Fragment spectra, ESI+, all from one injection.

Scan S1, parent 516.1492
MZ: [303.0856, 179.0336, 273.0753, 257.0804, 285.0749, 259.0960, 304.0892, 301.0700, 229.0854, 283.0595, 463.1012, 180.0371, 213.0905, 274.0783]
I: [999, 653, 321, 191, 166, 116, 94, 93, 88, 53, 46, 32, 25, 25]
ion: ["C16H15O6+", "C9H7O4+", "C15H13O5+", "C15H13O4+", "C16H13O5+", "C15H15O4+", null, "C16H13O6+", "C14H13O3+", "C16H11O5+", "C25H19O9+ loss of 2 H2O + NH3", null, null, null]
Interpretation: C25H26NO11+; most likely C25H22O11 as [M+NH4]+. No structure assigned. tR 301 s.

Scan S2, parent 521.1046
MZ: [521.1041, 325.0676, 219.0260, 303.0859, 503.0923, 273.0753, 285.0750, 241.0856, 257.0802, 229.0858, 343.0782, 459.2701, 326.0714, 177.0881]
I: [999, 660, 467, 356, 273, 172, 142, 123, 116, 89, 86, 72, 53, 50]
ion: ["precursor", "C16H14NaO6+", "C9H8NaO5+", "C16H15O6+", "C25H20NaO10+ loss of H2O", "C15H13O5+", "C16H13O5+", "C15H13O3+", "C15H13O4+", "C14H13O3+", "C16H16NaO7+", null, null, "C9H14NaO2+"]
Interpretation: C25H22NaO11+; most likely C25H22O11 as [M+Na]+. No structure assigned. Another ion of the same compound would help confirm this. tR 302 s.

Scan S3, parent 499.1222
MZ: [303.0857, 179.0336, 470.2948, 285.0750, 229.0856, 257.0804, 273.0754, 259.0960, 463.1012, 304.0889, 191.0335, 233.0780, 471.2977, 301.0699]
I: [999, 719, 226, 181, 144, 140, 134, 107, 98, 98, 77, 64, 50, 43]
ion: ["C16H15O6+", "C9H7O4+", null, "C16H13O5+", "C14H13O3+", "C15H13O4+", "C15H13O5+", "C15H15O4+", "C25H19O9+ loss of 2 H2O", null, "C10H7O4+", null, null, "C16H13O6+"]
Interpretation: Ion formula C25H23O11+; adduct and structure open. tR 302 s.

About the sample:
Organism or sample type: Alternaria
Mass spectrometer: Q Exactive
Method: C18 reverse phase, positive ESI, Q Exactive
Extract: ethyl acetate
Time: 3 weeks
Material: fungal culture extract
Dataset: Chemical and Genetic Fungal Diversity
